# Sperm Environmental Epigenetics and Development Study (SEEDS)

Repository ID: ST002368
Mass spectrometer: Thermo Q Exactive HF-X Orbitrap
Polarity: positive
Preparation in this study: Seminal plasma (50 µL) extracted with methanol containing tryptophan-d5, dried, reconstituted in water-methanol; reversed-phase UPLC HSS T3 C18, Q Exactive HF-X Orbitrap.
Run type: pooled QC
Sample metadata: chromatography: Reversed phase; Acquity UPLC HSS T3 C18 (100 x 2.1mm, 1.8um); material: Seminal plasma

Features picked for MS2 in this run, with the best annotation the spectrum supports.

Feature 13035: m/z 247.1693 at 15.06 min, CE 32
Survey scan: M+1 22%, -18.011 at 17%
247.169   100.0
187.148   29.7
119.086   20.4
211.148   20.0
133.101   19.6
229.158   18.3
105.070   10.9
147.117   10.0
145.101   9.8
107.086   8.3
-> Composition C16H23O2+; not identified further. (p = 1.00).
Assigned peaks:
105.070 C8H9+
107.086 C8H11+
119.086 C9H11+
133.101 C10H13+
145.101 C11H13+
147.117 C11H15+
187.148 C14H19+
211.148 C16H19+
229.158 C16H21O+
247.169 C16H23O2+ (precursor)

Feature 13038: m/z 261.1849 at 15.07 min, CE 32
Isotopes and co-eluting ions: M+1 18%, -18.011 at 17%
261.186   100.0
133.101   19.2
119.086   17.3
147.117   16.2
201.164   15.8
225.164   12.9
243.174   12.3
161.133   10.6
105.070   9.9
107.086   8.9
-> Composition C17H25O2+; not identified further. (p = 1.00).
Assigned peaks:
105.070 C8H9+
107.086 C8H11+
119.086 C9H11+
133.101 C10H13+
147.117 C11H15+
161.133 C12H17+
201.164 C15H21+
225.164 C17H21+
243.174 C17H23O+
261.186 C17H25O2+ (precursor)

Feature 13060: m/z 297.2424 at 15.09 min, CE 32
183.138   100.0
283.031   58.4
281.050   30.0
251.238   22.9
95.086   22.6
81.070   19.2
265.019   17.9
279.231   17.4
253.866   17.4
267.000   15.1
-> Composition C18H33O3+; not identified further. (p = 0.99).
Assigned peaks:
81.070 C6H9+
95.086 C7H11+
183.138 C11H19O2+
251.238 C17H31O+
279.231 C18H31O2+

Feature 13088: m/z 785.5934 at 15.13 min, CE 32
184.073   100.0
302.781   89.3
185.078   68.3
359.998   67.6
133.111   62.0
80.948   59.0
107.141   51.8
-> No confident match or formula.

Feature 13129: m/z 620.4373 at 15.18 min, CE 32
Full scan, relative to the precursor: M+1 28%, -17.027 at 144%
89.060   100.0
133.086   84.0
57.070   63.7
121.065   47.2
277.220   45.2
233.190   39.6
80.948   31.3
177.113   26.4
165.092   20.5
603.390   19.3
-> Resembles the [M+NH4]+ spectrum of Nonoxynol-9 (CCCCCCCCCc1ccc(OCCOCCOCCOCCOCCOCCOCCOCCOCCO)cc1, m/z 634.4525); the precursor differs by -CH2. Formula C32H58O10, [M+NH4]+. The formula is firmer than the structure.
Assigned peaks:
57.070 C4H9+
89.060 C4H9O2+
121.065 C8H9O+
133.086 C6H13O3+
165.092 C10H13O2+
177.113 C8H17O4+
233.190 C16H25O+

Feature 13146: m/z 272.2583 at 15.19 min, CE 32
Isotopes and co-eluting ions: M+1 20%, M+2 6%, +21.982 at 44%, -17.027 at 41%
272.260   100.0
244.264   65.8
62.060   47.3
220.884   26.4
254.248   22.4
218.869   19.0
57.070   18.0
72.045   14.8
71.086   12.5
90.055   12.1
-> N-acylethanolamine; NAE 14:0; C16H33NO2; [M+H]+.
Assigned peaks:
57.070 C4H9+
62.060 C2H8NO+
71.086 C5H11+
72.045 C3H6NO+
90.055 C3H8NO2+
244.264 C15H34NO+
254.248 C16H32NO+
272.260 C16H34NO2+ (precursor)

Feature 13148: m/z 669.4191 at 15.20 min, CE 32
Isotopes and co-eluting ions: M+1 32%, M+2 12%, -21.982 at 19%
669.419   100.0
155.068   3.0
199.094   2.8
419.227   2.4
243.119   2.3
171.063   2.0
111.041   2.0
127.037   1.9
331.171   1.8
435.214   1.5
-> C34H62NaO11+; most likely C34H62O11 as [M+Na]+. No structure assigned. (p = 0.97).
Chance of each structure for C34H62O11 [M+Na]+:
Oxtoxynol-10, CC(C)(C)CC(C)(C)c1ccc(OCCOCCOCCOCCOCCOCCOCCOCCOCCOCCO)cc1: 37%
CCOC(COCCOCCOCCOCCOCCOCCOCCOCCO)Oc1ccc(C(C)(C)CC(C)(C)C)cc1: 5%
CC(C)(C)CC(C)(C)c1ccccc1OCCOCCOCCOCCOCCOCCOCCOCCOCCOCCO: 3%
other: 55%
Assigned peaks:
111.041 C4H8NaO2+
127.037 C4H8NaO3+
155.068 C6H12NaO3+
171.063 C6H12NaO4+
199.094 C8H16NaO4+
419.227 C20H35O9+
669.419 C34H62NaO11+ (precursor)

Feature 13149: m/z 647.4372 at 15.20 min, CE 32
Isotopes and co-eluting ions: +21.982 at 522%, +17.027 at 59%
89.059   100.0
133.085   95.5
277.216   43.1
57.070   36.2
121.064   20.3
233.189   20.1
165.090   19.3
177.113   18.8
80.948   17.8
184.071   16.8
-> C34H63O11+; most likely C34H62O11 as [M+H]+. No structure assigned. Another ion of the same compound would help confirm this. (p = 0.92).
Assigned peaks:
57.070 C4H9+
89.059 C4H9O2+
121.064 C8H9O+
133.085 C6H13O3+
233.189 C16H25O+
277.216 C18H29O2+

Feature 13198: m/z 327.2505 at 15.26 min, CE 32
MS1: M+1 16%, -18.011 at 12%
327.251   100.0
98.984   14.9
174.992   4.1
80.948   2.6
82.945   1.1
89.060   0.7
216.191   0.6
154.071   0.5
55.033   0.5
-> Unassigned.

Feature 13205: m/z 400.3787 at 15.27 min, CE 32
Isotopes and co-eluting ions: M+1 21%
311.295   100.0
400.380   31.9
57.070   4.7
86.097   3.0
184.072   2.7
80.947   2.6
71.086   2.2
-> C24H50NO3+; most likely C24H50NO3 as [M]+. No structure assigned. (p = 0.82).
Chance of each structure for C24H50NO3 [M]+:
2-hydroxyethyl-dimethyl-(2-octadecanoyloxyethyl)azanium, CCCCCCCCCCCCCCCCCC(=O)OCC[N+](C)(C)CCO: 49%
other: 51%
Assigned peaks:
57.070 C4H9+
311.295 C20H39O2+
400.380 C24H50NO3+ (precursor)

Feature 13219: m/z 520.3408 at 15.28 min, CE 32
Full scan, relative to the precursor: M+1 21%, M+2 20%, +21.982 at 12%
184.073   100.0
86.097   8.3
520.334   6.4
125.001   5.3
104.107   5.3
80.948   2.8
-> lysophosphatidylcholine; LPC 18:2; C26H50NO7P; [M+H]+. The chain is known only by its carbons and double bonds.
Assigned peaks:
86.097 C5H12N+
104.107 C5H14NO+
125.001 C2H6O4P+
184.073 C5H15NO4P+
520.334 C26H51NO7P+ (precursor)

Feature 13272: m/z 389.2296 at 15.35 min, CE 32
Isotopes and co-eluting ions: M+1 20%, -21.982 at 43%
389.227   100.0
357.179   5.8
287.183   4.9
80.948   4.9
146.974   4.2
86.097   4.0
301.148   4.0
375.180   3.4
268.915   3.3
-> Unassigned.

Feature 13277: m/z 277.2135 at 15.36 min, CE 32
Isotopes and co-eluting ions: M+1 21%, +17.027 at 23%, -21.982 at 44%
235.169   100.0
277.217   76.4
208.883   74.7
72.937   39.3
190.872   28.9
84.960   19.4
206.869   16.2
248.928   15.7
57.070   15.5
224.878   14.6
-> No annotation.

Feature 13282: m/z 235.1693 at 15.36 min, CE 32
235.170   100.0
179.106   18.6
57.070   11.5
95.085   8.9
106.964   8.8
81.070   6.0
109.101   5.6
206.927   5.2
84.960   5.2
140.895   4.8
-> Composition C15H23O2+; not identified further. (p = 0.96).
Chance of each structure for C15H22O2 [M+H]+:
3,5-Ditert-butyl-4-hydroxybenzaldehyde, CC(C)(C)c1cc(C=O)cc(C(C)(C)C)c1O: 9%
3,5-Di-tert-butylsalicylaldehyde, CC(C)(C)c1cc(C=O)c(O)c(C(C)(C)C)c1: 9%
other: 82%
Assigned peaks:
57.070 C4H9+
81.070 C6H9+
95.085 C7H11+
109.101 C8H13+
179.106 C11H15O2+
235.170 C15H23O2+ (precursor)

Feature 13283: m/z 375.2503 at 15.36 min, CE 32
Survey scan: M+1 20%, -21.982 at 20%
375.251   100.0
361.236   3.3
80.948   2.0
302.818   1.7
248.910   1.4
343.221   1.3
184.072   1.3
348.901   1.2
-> Unknown.

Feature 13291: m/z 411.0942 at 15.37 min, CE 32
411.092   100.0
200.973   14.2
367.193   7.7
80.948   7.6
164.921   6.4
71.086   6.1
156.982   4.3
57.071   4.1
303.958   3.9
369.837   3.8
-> Unknown.

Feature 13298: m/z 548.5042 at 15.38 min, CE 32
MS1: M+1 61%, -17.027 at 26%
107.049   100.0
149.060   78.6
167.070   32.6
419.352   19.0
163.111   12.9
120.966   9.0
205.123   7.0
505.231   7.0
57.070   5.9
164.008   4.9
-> Composition C35H66NO3+; not identified further. Class: Fatty Acyls. (p = 0.99).
Assigned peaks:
57.070 C4H9+
107.049 C7H7O+
149.060 C9H9O2+
163.111 C11H15O+
167.070 C9H11O3+
205.123 C13H17O2+
419.352 C27H47O3+

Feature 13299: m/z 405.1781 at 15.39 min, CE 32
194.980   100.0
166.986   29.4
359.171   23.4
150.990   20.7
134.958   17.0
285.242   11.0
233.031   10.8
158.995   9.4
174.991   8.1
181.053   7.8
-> No confident match or formula.

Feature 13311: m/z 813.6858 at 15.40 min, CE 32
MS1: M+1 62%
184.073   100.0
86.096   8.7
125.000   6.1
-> [M+H]+ of SM 42:2;O2, C47H93N2O6P (rule-based lipid annotation).
Assigned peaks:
86.096 C5H12N+
125.000 C2H6O4P+
184.073 C5H15NO4P+

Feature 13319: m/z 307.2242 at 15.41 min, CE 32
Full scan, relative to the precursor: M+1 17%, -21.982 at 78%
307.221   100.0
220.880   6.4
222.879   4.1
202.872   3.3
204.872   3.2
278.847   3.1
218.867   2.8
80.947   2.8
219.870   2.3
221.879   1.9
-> Not annotated.
